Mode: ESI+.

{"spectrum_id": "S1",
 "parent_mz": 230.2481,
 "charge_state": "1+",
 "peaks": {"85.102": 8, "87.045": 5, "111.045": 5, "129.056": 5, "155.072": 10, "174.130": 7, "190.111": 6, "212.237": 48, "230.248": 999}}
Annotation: Ion formula C14H32NO+; adduct and structure open. Estimated probability 0.95. It comes off at 5.2 min.
Candidates for C14H31NO [M+H]+, with the chance of each: 14-aminotetradecan-1-ol, NCCCCCCCCCCCCCCO (0.10); 1-(dimethylamino)dodecan-2-ol, CCCCCCCCCCC(O)CN(C)C (0.05); none of these (0.85)
Peak formulas, by exact mass: m/z 85.102 C6H13+ (loss of C8H19NO); m/z 212.237 C14H30N+ (loss of H2O); m/z 230.248 precursor

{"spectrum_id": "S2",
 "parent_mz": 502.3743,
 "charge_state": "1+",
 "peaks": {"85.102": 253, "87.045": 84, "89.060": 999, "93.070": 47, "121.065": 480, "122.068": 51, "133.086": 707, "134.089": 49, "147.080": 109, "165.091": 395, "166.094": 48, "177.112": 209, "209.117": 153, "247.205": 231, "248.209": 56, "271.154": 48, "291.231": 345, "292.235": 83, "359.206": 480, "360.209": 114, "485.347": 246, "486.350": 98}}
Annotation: Ion formula C27H52NO7+; adduct and structure open. Another ion of the same compound would help confirm this. Estimated probability 0.92. It comes off at 6.7 min.
Peak formulas, by exact mass: m/z 85.102 C6H13+; m/z 87.045 C4H7O2+; m/z 93.070 C7H9+; m/z 121.065 C8H9O+; m/z 147.080 C10H11O+; m/z 165.091 C10H13O2+

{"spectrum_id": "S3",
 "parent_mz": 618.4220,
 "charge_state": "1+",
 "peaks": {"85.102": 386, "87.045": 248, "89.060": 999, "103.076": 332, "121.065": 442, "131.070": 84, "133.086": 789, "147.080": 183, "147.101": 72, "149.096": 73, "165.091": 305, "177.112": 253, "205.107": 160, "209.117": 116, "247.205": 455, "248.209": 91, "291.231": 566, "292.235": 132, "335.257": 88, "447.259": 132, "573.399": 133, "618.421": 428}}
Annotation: Ion C32H60NO10+, likely [M+NH4]+ of C32H56O10; structure open. Estimated probability 0.98. It comes off at 7.2 min.
Candidates for C32H56O10 [M+NH4]+, with the chance of each: CCCCCCCCCc1ccc(OCCOCCOCCOCCOCCOCCOCCOCCC(=O)O)cc1 (0.30); CCCCCCCCCc1ccc(OCCOCCOCCOCCOCCOCCOCCOCC(=O)OC)cc1 (0.03); none of these (0.67)
Peak formulas, by exact mass: m/z 85.102 C6H13+; m/z 87.045 C4H7O2+; m/z 89.060 C4H9O2+; m/z 103.076 C5H11O2+; m/z 121.065 C8H9O+; m/z 131.070 C6H11O3+; m/z 147.080 C10H11O+; m/z 149.096 C10H13O+; m/z 165.091 C10H13O2+; m/z 177.112 C8H17O4+; m/z 209.117 C12H17O3+; m/z 618.421 precursor

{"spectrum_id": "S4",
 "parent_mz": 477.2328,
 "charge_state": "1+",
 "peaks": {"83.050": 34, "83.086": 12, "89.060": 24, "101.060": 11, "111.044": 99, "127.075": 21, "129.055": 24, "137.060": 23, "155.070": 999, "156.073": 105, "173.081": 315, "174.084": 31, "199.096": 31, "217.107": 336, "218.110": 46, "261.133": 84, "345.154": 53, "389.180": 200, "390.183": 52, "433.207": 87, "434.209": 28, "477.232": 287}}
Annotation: Ion formula C22H37O11+; adduct and structure open. Another ion of the same compound would help confirm this. Estimated probability 0.96. It comes off at 4.1 min.
Peak formulas, by exact mass: m/z 111.044 C6H7O2+; m/z 173.081 C8H13O4+; m/z 477.232 precursor

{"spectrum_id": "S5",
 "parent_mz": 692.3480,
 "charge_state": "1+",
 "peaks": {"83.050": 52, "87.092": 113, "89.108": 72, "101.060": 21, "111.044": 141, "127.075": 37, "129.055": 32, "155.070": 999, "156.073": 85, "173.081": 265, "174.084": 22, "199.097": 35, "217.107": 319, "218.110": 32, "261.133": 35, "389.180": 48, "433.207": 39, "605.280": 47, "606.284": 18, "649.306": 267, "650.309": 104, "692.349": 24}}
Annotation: Ion formula C32H54NO15+; adduct and structure open. Another ion of the same compound would help confirm this. Estimated probability 0.95. It comes off at 4.9 min.
Peak formulas, by exact mass: m/z 83.050 C5H7O+; m/z 111.044 C6H7O2+; m/z 173.081 C8H13O4+; m/z 389.180 C18H29O9+; m/z 605.280 C28H45O14+ (loss of C4H9NO); m/z 692.349 precursor

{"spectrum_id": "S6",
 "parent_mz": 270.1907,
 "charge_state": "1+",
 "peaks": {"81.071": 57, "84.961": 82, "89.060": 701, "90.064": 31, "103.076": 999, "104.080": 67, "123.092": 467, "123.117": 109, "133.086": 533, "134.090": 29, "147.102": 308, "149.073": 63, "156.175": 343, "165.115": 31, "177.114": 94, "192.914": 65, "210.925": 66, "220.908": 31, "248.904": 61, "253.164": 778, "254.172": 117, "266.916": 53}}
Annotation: Ion formula C11H28NO6+; adduct and structure open. Likely class: Organooxygen compounds. Estimated probability 1.00. It comes off at 1.8 min.
Peak formulas, by exact mass: m/z 81.071 C6H9+ (loss of C5H19NO6); m/z 89.060 C4H9O2+ (loss of C7H19NO4); m/z 103.076 C5H11O2+ (loss of C6H17NO4); m/z 123.117 C9H15+ (loss of C2H13NO6); m/z 147.102 C7H15O3+ (loss of C4H13NO3); m/z 156.175 C10H22N+ (loss of CH6O6)

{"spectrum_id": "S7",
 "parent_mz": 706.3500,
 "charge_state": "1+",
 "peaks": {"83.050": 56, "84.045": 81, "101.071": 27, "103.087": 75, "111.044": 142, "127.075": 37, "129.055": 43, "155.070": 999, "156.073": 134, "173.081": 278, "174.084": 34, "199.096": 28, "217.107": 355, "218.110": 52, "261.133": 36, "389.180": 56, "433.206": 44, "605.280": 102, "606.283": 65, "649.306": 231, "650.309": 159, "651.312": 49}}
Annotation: Best formula C40H44FN7O4 as [M+H]+; not identified further. It comes off at 4.9 min.
Peak formulas, by exact mass: m/z 83.050 C5H7O+; m/z 84.045 C4H6NO+; m/z 103.087 C4H11N2O+; m/z 111.044 C6H7O2+; m/z 129.055 C6H9O3+; m/z 649.306 C38H40FN5O4+•

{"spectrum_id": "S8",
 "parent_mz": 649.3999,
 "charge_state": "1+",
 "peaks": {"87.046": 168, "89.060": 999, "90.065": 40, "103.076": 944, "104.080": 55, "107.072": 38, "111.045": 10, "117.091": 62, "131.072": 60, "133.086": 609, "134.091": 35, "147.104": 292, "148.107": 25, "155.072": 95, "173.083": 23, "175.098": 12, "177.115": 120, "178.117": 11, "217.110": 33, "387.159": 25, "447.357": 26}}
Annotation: Ion formula C29H61O15+; adduct and structure open. Another ion of the same compound would help confirm this. Estimated probability 0.96. It comes off at 3.0 min.
Peak formulas, by exact mass: m/z 89.060 C4H9O2+; m/z 103.076 C5H11O2+; m/z 117.091 C6H13O2+

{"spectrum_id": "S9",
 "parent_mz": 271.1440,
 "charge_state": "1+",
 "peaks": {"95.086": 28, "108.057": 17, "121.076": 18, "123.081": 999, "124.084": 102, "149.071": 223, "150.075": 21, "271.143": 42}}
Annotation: Tentative composition C16H19N2O2+. Estimated probability 0.80. It comes off at 5.6 min.
Peak formulas, by exact mass: m/z 123.081 C8H11O+ (loss of C8H8N2O); m/z 149.071 C8H9N2O+ (loss of C8H10O); m/z 271.143 precursor

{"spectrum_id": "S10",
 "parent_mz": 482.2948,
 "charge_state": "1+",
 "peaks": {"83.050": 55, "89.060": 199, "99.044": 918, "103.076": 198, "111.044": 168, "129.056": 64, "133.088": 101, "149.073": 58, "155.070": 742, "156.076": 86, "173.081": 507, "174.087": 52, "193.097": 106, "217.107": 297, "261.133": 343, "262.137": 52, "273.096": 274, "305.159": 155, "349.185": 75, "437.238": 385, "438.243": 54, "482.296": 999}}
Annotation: Ion formula C22H44NO10+; adduct and structure open. Estimated probability 0.94. It comes off at 3.4 min.
Peak formulas, by exact mass: m/z 83.050 C5H7O+; m/z 89.060 C4H9O2+; m/z 99.044 C5H7O2+; m/z 103.076 C5H11O2+; m/z 111.044 C6H7O2+; m/z 173.081 C8H13O4+; m/z 437.238 C20H37O10+ (loss of C2H7N); m/z 482.296 precursor

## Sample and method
Organism or sample type: Homo sapiens
MS platform: Q Exactive
Study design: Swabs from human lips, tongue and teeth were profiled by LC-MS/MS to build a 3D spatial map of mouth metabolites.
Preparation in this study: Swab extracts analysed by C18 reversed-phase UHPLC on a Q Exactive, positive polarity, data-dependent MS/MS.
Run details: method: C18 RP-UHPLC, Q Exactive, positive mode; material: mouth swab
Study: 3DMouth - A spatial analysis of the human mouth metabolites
Keywords: Human, Swab, Mouth, Teeth
